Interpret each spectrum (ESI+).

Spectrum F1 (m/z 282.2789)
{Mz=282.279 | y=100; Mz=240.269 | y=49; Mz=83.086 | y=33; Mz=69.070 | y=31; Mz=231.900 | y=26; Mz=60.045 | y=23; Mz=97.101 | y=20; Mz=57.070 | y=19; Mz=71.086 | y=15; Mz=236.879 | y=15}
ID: Ion formula C18H36NO+; adduct and structure open. RT = 351 s.
Possible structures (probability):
- CCCCCCC=CCCCCCCCCNC(C)=O as [M+H]+ (in silico), p=0.09
- N-[(2S,3R)-3-hydroxyhexadecan-2-yl]acetamide, CCCCCCCCCCCCCC(O)C(C)NC(C)=O as [M+H-H2O]+, p=0.03
- other, p=0.88
Peaks:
- 282.279 precursor
- 240.269 C16H34N+
- 97.101 C7H13+
- 83.086 C6H11+
- 71.086 C5H11+
- 69.070 C5H9+
- 60.045 C2H6NO+
- 57.070 C4H9+

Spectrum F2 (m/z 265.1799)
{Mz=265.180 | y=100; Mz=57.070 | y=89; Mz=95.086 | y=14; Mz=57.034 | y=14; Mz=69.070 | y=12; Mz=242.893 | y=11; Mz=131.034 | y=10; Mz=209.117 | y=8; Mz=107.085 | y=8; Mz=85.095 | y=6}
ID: Ion formula C16H25O3+; adduct and structure open. RT = 627 s.
Possible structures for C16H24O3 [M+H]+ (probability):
- Methyl 3,5-di-tert-butyl-4-hydroxybenzoate, COC(=O)c1cc(C(C)(C)C)c(O)c(C(C)(C)C)c1, p=0.26
- 2-(3,5-ditert-butyl-4-hydroxyphenyl)acetic acid, CC(C)(C)c1cc(CC(=O)O)cc(C(C)(C)C)c1O, p=0.04
- other, p=0.70
Peaks:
- 265.180 precursor
- 209.117 C12H17O3+
- 107.085 C8H11+
- 95.086 C7H11+
- 69.070 C5H9+
- 57.070 C4H9+
- 57.034 C3H5O+

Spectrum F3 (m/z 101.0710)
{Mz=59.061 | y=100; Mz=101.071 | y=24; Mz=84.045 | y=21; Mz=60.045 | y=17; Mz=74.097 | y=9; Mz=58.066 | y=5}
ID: C4H9N2O+; most likely C4H8N2O as [M+H]+. No structure assigned. Likely class: Carboxylic acids and derivatives. RT = 825 s.
Possible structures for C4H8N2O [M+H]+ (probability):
- N-(1-aminoethylidene)acetamide, CC(=O)N=C(C)N, p=0.10
- N-(methyliminomethyl)acetamide, CN=CNC(C)=O, p=0.05
- other, p=0.85
Peaks:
- 101.071 precursor
- 84.045 C4H6NO+
- 60.045 C2H6NO+
- 59.061 C2H7N2+
- 58.066 C3H8N+

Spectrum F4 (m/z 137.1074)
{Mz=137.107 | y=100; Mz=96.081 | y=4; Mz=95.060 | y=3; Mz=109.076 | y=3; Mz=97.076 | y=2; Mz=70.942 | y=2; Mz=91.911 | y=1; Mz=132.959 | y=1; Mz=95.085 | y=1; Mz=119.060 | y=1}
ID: Ion formula C8H13N2+; adduct and structure open. RT = 826 s.
Peaks:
- 137.107 precursor
- 109.076 C6H9N2+
- 97.076 C5H9N2+
- 96.081 C6H10N+
- 95.085 C7H11+
- 95.060 C5H7N2+

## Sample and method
Mass spectrometer: Q Exactive
Run type: blank
Method: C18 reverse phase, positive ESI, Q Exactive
Data set: ABX 3D Mouse Plates 17-21
